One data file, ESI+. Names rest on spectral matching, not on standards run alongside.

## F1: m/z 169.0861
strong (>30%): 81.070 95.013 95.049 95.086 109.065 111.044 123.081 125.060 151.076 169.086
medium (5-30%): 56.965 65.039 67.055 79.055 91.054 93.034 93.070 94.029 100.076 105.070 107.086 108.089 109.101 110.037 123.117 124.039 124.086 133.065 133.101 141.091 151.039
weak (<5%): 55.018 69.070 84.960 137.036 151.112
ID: The ion is C9H13O3+. (p = 1.00). Observed at 110 s.
Chance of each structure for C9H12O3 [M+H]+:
  3-methyl-2-(3-oxobutyl)-2H-furan-5-one, CC(=O)CCC1OC(=O)C=C1C: 0.13
  Epoxyoxophorone, CC1(C)CC(=O)C2OC2(C)C1=O: 0.04
  2-(3-oxobutyl)cyclopentane-1,3-dione, CC(=O)CCC1C(=O)CCC1=O: 0.03
  CC(=O)CCC1=C(C)COC1=O (in silico): 0.03
  something else: 0.77
Assigned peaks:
  169.086 = precursor
  151.076 = C9H11O2+ (H2O lost)
  141.091 = C8H13O2+ (CO lost)
  133.065 = C9H9O+ (2 H2O lost)
  125.060 = C7H9O2+ (C2H4O lost)
  123.081 = C8H11O+ (CH2O2 lost)
  111.044 = C6H7O2+ (C3H6O lost)
  109.065 = C7H9O+ (C2H4O2 lost)
  107.086 = C8H11+ (CH2O3 lost)
  105.070 = C8H9+ (CH2O2 + H2O lost)
  95.086 = C7H11+ (C2H2O3 lost)
  95.049 = C6H7O+ (C3H6O2 lost)
  95.013 = C5H3O2+ (C4H10O lost)
  93.070 = C7H9+ (C2H4O3 lost)
  93.034 = C6H5O+ (C3H8O2 lost)
  91.054 = C7H7+ (C2H6O3 lost)
  81.070 = C6H9+ (C3H4O3 lost)
  79.055 = C6H7+ (C3H6O3 lost)
  69.070 = C5H9+
  67.055 = C5H7+
  65.039 = C5H5+
  55.018 = C3H3O+

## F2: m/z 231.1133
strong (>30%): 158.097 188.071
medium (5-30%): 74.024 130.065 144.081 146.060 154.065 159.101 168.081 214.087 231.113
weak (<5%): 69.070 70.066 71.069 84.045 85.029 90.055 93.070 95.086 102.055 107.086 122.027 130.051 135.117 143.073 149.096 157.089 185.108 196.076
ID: Putatively Tetrahydroharman-3-carboxylic acid (C13H14N2O2, [M+H]+): CC1NC(C(=O)O)Cc2c1[nH]c1ccccc21. Observed at 110 s.
Assigned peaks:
  231.113 = precursor
  214.087 = C13H12NO2+ (NH3 lost)
  196.076 = C13H10NO+ (H2O + NH3 lost)
  188.071 = C11H10NO2+ (C2H5N lost)
  185.108 = C12H13N2+ (CH2O2 lost)
  168.081 = C12H10N+ (CH5NO2 lost)
  158.097 = C11H12N+ (C2H3NO2 lost)
  154.065 = C11H8N+ (C2H7NO2 lost)
  146.060 = C9H8NO+ (C4H7NO lost)
  144.081 = C10H10N+ (C3H5NO2 lost)
  130.065 = C9H8N+ indolylmethyl (quinolinium)
  102.055 = C4H8NO2+
  74.024 = C2H4NO2+

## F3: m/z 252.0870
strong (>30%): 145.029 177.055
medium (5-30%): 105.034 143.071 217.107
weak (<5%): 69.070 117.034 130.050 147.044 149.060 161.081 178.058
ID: The ion is C12H14NO5+. (p = 1.00). Observed at 110 s.
Assigned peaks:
  177.055 = C10H9O3+ (C2H5NO2 lost)
  145.029 = C9H5O2+
  143.071 = C7H11O3+
  105.034 = C7H5O+

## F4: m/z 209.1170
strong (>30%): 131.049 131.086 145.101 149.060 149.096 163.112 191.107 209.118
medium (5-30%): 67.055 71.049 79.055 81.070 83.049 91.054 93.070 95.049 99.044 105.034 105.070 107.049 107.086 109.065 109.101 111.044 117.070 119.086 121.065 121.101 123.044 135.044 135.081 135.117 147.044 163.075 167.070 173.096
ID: The ion is C12H17O3+. (p = 0.91). Observed at 111 s.
Assigned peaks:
  209.118 = precursor
  191.107 = C12H15O2+ (H2O lost)
  173.096 = C12H13O+ (2 H2O lost)
  167.070 = C9H11O3+ (C3H6 lost)
  163.112 = C11H15O+ (CH2O2 lost)
  163.075 = C10H11O2+ (C2H6O lost)
  149.096 = C10H13O+ (C2H4O2 lost)
  149.060 = C9H9O2+ (C3H8O lost)
  147.044 = C9H7O2+ (C3H10O lost)
  145.101 = C11H13+ (CH2O2 + H2O lost)
  135.117 = C10H15+ (C2H2O3 lost)
  135.081 = C9H11O+ (C3H6O2 lost)
  135.044 = C8H7O2+ (C4H10O lost)
  131.086 = C10H11+ (C2H6O3 lost)
  131.049 = C9H7O+ (C3H10O2 lost)
  123.044 = C7H7O2+ (C5H10O lost)
  121.101 = C9H13+ (C3H4O3 lost)
  121.065 = C8H9O+ (C4H8O2 lost)
  119.086 = C9H11+ (C3H6O3 lost)
  117.070 = C9H9+ (C3H8O3 lost)
  111.044 = C6H7O2+ (C6H10O lost)
  109.101 = C8H13+
  109.065 = C7H9O+
  107.086 = C8H11+
  107.049 = C7H7O+
  105.070 = C8H9+
  105.034 = C7H5O+
  99.044 = C5H7O2+
  95.049 = C6H7O+
  93.070 = C7H9+
  91.054 = C7H7+
  83.049 = C5H7O+
  81.070 = C6H9+
  79.055 = C6H7+
  71.049 = C4H7O+
  67.055 = C5H7+

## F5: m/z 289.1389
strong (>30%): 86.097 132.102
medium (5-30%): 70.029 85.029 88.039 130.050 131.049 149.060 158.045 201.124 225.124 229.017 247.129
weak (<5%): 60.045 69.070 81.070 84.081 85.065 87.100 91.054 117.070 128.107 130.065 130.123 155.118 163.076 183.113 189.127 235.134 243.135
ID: Likely formula C12H20N2O6 ([M+H]+, ion C12H21N2O6+). (p = 0.96). Observed at 111 s.
Assigned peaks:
  247.129 = C10H19N2O5+ (C2H2O lost)
  225.124 = C11H17N2O3+ (CH2O2 + H2O lost)
  201.124 = C9H17N2O3+ (C3H4O3 lost)
  158.045 = C6H8NO4+
  155.118 = C8H15N2O+
  149.060 = C9H9O2+
  132.102 = C6H14NO2+
  131.049 = C9H7O+
  130.050 = C5H8NO3+
  88.039 = C3H6NO2+
  86.097 = C5H12N+
  85.029 = C4H5O2+
  70.029 = C3H4NO+

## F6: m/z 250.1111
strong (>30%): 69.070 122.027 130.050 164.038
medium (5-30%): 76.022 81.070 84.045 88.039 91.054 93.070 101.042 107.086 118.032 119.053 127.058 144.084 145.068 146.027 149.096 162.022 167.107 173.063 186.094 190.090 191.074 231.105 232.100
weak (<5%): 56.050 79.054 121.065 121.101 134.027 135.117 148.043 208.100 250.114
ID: Likely formula C10H19NO4S ([M+H]+, ion C10H20NO4S+). Class: Carboxylic acids and derivatives. (p = 0.95). Observed at 112 s.
Assigned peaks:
  232.100 = C10H18NO3S+ (H2O lost)
  208.100 = C8H18NO3S+ (C2H2O lost)
  191.074 = C8H15O3S+ (C2H5NO lost)
  190.090 = C8H16NO2S+ (C2H4O2 lost)
  186.094 = C9H16NOS+ (CH2O2 + H2O lost)
  173.063 = C8H13O2S+ (C2H7NO2 lost)
  167.107 = C10H15O2+ (H5NO2S lost)
  164.038 = C5H10NO3S+ (C5H10O lost)
  162.022 = C5H8NO3S+ (C5H12O lost)
  149.096 = C10H13O+
  148.043 = C5H10NO2S+
  146.027 = C5H8NO2S+
  145.068 = C7H13OS+
  144.084 = C7H14NS+
  134.027 = C4H8NO2S+
  130.050 = C5H8NO3+
  127.058 = C7H11S+
  122.027 = C3H8NO2S+
  121.101 = C9H13+
  119.053 = C5H11OS+
  118.032 = C4H8NOS+
  107.086 = C8H11+
  101.042 = C5H9S+
  93.070 = C7H9+
  91.054 = C7H7+
  88.039 = C3H6NO2+
  84.045 = C4H6NO+
  81.070 = C6H9+
  79.054 = C6H7+
  76.022 = C2H6NS+
  69.070 = C5H9+

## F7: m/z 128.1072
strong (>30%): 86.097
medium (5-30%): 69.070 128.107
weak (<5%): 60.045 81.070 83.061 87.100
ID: The ion is C7H14NO+. (p = 0.99). Observed at 113 s.
Chance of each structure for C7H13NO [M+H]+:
  N-pent-4-enylacetamide, C=CCCCNC(C)=O: 0.16
  N-[(E)-pent-2-en-2-yl]acetamide, CCC=C(C)NC(C)=O: 0.03
  something else: 0.81
Assigned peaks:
  128.107 = precursor
  86.097 = C5H12N+ (C2H2O lost)
  69.070 = C5H9+ (C2H5NO lost)

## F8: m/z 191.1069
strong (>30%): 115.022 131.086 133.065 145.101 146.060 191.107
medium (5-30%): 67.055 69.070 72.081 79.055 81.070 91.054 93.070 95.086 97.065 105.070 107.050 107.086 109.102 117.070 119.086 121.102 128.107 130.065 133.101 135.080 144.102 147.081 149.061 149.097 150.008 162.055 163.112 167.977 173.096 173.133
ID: The ion is C12H15O2+. (p = 1.00). Observed at 113 s.
Chance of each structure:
  Ligustilide, CCCC=C1OC(=O)C2=C1CCC=C2 as [M+H]+: 0.08
  2-[4-oxo-5-[(Z)-pent-2-enyl]cyclopent-2-en-1-yl]acetic acid, CCC=CCC1C(=O)C=CC1CC(=O)O as [M+H-H2O]+: 0.04
  something else: 0.88
Assigned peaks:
  191.107 = precursor
  173.096 = C12H13O+ (H2O lost)
  163.112 = C11H15O+ (CO lost)
  149.097 = C10H13O+ (C2H2O lost)
  147.081 = C10H11O+ (C2H4O lost)
  145.101 = C11H13+ (CH2O2 lost)
  135.080 = C9H11O+ (C3H4O lost)
  133.101 = C10H13+ (C2H2O2 lost)
  133.065 = C9H9O+ (C3H6O lost)
  131.086 = C10H11+ (C2H4O2 lost)
  121.102 = C9H13+ (C3H2O2 lost)
  119.086 = C9H11+ (C3H4O2 lost)
  117.070 = C9H9+ (C3H6O2 lost)
  109.102 = C8H13+ (C4H2O2 lost)
  107.086 = C8H11+ (C4H4O2 lost)
  107.050 = C7H7O+ (C5H8O lost)
  105.070 = C8H9+ (C4H6O2 lost)
  97.065 = C6H9O+ (C6H6O lost)
  95.086 = C7H11+ (C5H4O2 lost)
  93.070 = C7H9+ (C5H6O2 lost)
  91.054 = C7H7+
  81.070 = C6H9+
  79.055 = C6H7+
  69.070 = C5H9+
  67.055 = C5H7+

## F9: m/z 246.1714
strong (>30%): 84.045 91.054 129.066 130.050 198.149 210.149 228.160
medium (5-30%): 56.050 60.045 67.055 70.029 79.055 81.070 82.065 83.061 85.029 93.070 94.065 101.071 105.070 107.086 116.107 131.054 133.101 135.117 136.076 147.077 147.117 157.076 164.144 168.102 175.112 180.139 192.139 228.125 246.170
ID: The ion is C12H24NO4+. (p = 0.99). Observed at 113 s.
Assigned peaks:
  246.170 = precursor
  228.160 = C12H22NO3+ (H2O lost)
  210.149 = C12H20NO2+ (2 H2O lost)
  198.149 = C11H20NO2+ (CH4O2 lost)
  192.139 = C12H18NO+ (3 H2O lost)
  180.139 = C11H18NO+ (CH6O3 lost)
  175.112 = C12H15O+ (H9NO3 lost)
  168.102 = C9H14NO2+ (C3H10O2 lost)
  164.144 = C11H18N+ (CH6O4 lost)
  147.117 = C11H15+ (CH9NO4 lost)
  135.117 = C10H15+
  133.101 = C10H13+
  130.050 = C5H8NO3+
  116.107 = C6H14NO+
  107.086 = C8H11+
  105.070 = C8H9+
  94.065 = C6H8N+
  93.070 = C7H9+
  91.054 = C7H7+
  85.029 = C4H5O2+
  84.045 = C4H6NO+
  82.065 = C5H8N+
  81.070 = C6H9+
  79.055 = C6H7+
  70.029 = C3H4NO+
  67.055 = C5H7+
  60.045 = C2H6NO+
  56.050 = C3H6N+

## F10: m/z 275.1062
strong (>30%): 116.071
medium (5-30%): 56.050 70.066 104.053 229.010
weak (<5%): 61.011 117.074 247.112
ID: Likely formula C11H18N2O4S ([M+H]+, ion C11H19N2O4S+). (p = 1.00). Observed at 114 s.
Chance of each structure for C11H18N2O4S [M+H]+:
  CSCCC(NC=O)C(=O)N1CCCC1C(=O)O (in silico): 0.23
  something else: 0.77
Assigned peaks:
  116.071 = C5H10NO2+
  104.053 = C4H10NS+
  70.066 = C4H8N+
  56.050 = C3H6N+

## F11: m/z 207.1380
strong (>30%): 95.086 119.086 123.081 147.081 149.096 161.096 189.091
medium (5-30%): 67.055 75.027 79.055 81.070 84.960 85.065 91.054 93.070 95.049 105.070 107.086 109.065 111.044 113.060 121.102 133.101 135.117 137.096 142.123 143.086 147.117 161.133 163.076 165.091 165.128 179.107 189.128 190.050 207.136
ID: The ion is C13H19O2+. (p = 1.00). Observed at 116 s.
Chance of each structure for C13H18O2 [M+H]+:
  4-Oxo-b-ionone, CC(=O)C=CC1=C(C)C(=O)CCC1(C)C: 0.08
  3,5,5-trimethyl-4-[(E)-3-oxobut-1-enyl]cyclohex-2-en-1-one, CC(=O)C=CC1C(C)=CC(=O)CC1(C)C: 0.05
  something else: 0.87
Assigned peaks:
  207.136 = precursor
  189.128 = C13H17O+ (H2O lost)
  179.107 = C11H15O2+ (C2H4 lost)
  165.128 = C11H17O+ (C2H2O lost)
  165.091 = C10H13O2+ (C3H6 lost)
  163.076 = C10H11O2+ (C3H8 lost)
  161.133 = C12H17+ (CH2O2 lost)
  161.096 = C11H13O+ (C2H6O lost)
  149.096 = C10H13O+ (C3H6O lost)
  147.117 = C11H15+ (C2H4O2 lost)
  147.081 = C10H11O+ (C3H8O lost)
  143.086 = C11H11+ (C2H8O2 lost)
  137.096 = C9H13O+ (C4H6O lost)
  135.117 = C10H15+ (C3H4O2 lost)
  133.101 = C10H13+ (C3H6O2 lost)
  123.081 = C8H11O+ (C5H8O lost)
  121.102 = C9H13+ (C4H6O2 lost)
  119.086 = C9H11+ (C4H8O2 lost)
  113.060 = C6H9O2+ (C7H10 lost)
  111.044 = C6H7O2+ (C7H12 lost)
  109.065 = C7H9O+ (C6H10O lost)
  107.086 = C8H11+
  105.070 = C8H9+
  95.086 = C7H11+
  95.049 = C6H7O+
  93.070 = C7H9+
  91.054 = C7H7+
  85.065 = C5H9O+
  81.070 = C6H9+
  79.055 = C6H7+
  67.055 = C5H7+

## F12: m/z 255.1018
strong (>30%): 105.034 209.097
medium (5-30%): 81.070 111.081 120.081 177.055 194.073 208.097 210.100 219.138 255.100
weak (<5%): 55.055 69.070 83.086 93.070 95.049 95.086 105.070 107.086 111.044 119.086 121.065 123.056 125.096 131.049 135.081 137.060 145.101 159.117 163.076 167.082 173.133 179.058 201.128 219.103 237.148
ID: Level 3: C16H14O3 | [M+H]+ | Ketoprofen or isomer | c1ccc(C(C)C(=O)O)cc1C(=O)c1ccccc1. Observed at 117 s.
Assigned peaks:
  255.100 = precursor
  209.097 = C15H13O+ (CH2O2 lost)
  177.055 = C10H9O3+ (C6H6 lost)
  131.049 = C9H7O+
  121.065 = C8H9O+
  105.034 = C7H5O+
  95.049 = C6H7O+
  93.070 = C7H9+

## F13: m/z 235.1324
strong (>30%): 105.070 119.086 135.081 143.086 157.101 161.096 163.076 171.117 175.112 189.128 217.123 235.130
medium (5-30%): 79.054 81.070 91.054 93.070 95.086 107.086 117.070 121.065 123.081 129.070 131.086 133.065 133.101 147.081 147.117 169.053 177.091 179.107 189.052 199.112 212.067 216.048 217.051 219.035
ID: Unassigned. Observed at 117 s.

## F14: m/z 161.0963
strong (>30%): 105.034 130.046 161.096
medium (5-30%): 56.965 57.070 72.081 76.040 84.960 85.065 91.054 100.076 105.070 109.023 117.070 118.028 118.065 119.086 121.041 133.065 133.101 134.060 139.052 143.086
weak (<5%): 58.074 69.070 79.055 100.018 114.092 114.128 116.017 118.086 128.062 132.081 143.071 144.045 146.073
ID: The ion is C11H13O+. (p = 1.00). Observed at 117 s.
Assigned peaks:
  161.096 = precursor
  143.086 = C11H11+ (H2O lost)
  133.101 = C10H13+ (CO lost)
  133.065 = C9H9O+ (C2H4 lost)
  119.086 = C9H11+ (C2H2O lost)
  117.070 = C9H9+ (C2H4O lost)
  105.070 = C8H9+ (C3H4O lost)
  105.034 = C7H5O+ (C4H8 lost)
  91.054 = C7H7+ (C4H6O lost)
  85.065 = C5H9O+ (C6H4 lost)
  79.055 = C6H7+ (C5H6O lost)
  69.070 = C5H9+ (C6H4O lost)
  57.070 = C4H9+

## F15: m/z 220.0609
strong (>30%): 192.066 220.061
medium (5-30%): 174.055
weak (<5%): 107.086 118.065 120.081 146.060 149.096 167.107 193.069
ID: Likely formula C11H9NO4 ([M+H]+, ion C11H10NO4+). (p = 0.98). Observed at 118 s.
Chance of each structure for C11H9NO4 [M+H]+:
  4-hydroxy-8-methoxyquinoline-2-carboxylic acid, COc1cccc2c(O)cc(C(=O)O)nc12: 0.21
  3-hydroxy-1-methyl-4-oxoquinoline-2-carboxylic acid, Cn1c(C(=O)O)c(O)c(=O)c2ccccc21: 0.03
  something else: 0.76
Assigned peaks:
  220.061 = precursor
  192.066 = C10H10NO3+ (CO lost)
  174.055 = C10H8NO2+ (CH2O2 lost)
  146.060 = C9H8NO+ (C2H2O3 lost)

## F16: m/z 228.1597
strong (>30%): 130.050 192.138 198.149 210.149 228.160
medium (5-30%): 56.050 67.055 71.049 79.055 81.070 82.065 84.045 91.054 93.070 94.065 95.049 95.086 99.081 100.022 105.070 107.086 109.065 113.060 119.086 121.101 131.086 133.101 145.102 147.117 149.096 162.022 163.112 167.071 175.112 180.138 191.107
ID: The ion is C12H22NO3+. (p = 1.00). Observed at 118 s.
Assigned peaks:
  228.160 = precursor
  210.149 = C12H20NO2+ (H2O lost)
  198.149 = C11H20NO2+ (CH2O lost)
  192.138 = C12H18NO+ (2 H2O lost)
  180.138 = C11H18NO+ (CH4O2 lost)
  175.112 = C12H15O+ (2 H2O + NH3 lost)
  163.112 = C11H15O+ (CH7NO2 lost)
  149.096 = C10H13O+ (C2H9NO2 lost)
  147.117 = C11H15+ (CH7NO3 lost)
  145.102 = C11H13+ (CH9NO3 lost)
  133.101 = C10H13+ (C2H9NO3 lost)
  131.086 = C10H11+ (C2H11NO3 lost)
  130.050 = C5H8NO3+ (C7H14 lost)
  121.101 = C9H13+
  119.086 = C9H11+
  113.060 = C6H9O2+
  109.065 = C7H9O+
  107.086 = C8H11+
  105.070 = C8H9+
  99.081 = C6H11O+
  95.086 = C7H11+
  95.049 = C6H7O+
  94.065 = C6H8N+
  93.070 = C7H9+
  91.054 = C7H7+
  84.045 = C4H6NO+
  82.065 = C5H8N+
  81.070 = C6H9+
  79.055 = C6H7+
  71.049 = C4H7O+
  67.055 = C5H7+
  56.050 = C3H6N+

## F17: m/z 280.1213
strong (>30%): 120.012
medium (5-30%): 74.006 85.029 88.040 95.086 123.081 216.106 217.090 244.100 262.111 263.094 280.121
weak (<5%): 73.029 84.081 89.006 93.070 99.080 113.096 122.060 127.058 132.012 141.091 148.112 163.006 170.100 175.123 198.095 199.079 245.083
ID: Likely formula C11H21NO5S ([M+H]+, ion C11H22NO5S+). Class: Carboxylic acids and derivatives. (p = 0.99). Observed at 118 s.
Chance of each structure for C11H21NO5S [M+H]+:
  CCCCCC(O)C(SCC(N)C(=O)O)C(=O)O (in silico): 0.15
  something else: 0.85
Assigned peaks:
  280.121 = precursor
  263.094 = C11H19O5S+ (NH3 lost)
  262.111 = C11H20NO4S+ (H2O lost)
  244.100 = C11H18NO3S+ (2 H2O lost)
  217.090 = C10H17O3S+ (CH5NO2 lost)
  216.106 = C10H18NO2S+ (CH2O2 + H2O lost)
  141.091 = C8H13O2+
  132.012 = C4H6NO2S+
  127.058 = C7H11S+
  123.081 = C8H11O+
  120.012 = C3H6NO2S+
  95.086 = C7H11+
  88.040 = C3H6NO2+
  85.029 = C4H5O2+
  74.006 = C2H4NS+

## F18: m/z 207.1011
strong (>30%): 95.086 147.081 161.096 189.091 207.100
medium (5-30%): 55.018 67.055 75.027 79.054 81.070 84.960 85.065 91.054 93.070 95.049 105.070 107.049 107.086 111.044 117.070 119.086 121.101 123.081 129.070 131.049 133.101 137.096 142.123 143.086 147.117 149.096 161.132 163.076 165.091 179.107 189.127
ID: The ion is C12H15O3+. (p = 1.00). Observed at 119 s.
Assigned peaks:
  207.100 = precursor
  189.091 = C12H13O2+ (H2O lost)
  179.107 = C11H15O2+ (CO lost)
  165.091 = C10H13O2+ (C2H2O lost)
  163.076 = C10H11O2+ (C2H4O lost)
  161.096 = C11H13O+ (CH2O2 lost)
  149.096 = C10H13O+ (C2H2O2 lost)
  147.081 = C10H11O+ (C2H4O2 lost)
  143.086 = C11H11+ (CH2O2 + H2O lost)
  137.096 = C9H13O+ (C3H2O2 lost)
  133.101 = C10H13+ (C2H2O3 lost)
  131.049 = C9H7O+ (C3H8O2 lost)
  129.070 = C10H9+ (C2H6O3 lost)
  123.081 = C8H11O+ (C4H4O2 lost)
  121.101 = C9H13+ (C3H2O3 lost)
  119.086 = C9H11+ (C3H4O3 lost)
  117.070 = C9H9+ (C3H6O3 lost)
  111.044 = C6H7O2+ (C6H8O lost)
  107.086 = C8H11+
  107.049 = C7H7O+
  105.070 = C8H9+
  95.086 = C7H11+
  95.049 = C6H7O+
  93.070 = C7H9+
  91.054 = C7H7+
  85.065 = C5H9O+
  81.070 = C6H9+
  79.054 = C6H7+
  67.055 = C5H7+
  55.018 = C3H3O+

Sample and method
Organism: Homo sapiens
Acquired on: Q Exactive
Preparation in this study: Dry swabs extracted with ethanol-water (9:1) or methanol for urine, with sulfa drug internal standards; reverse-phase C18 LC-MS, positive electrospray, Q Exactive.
Material: urine
Method: C18 positive ESI, Q Exactive
Clinical group: healthy
Extract: methanol
Title: Amerindians UrbanizationGradient
Tags: feces, urine, skin, urban
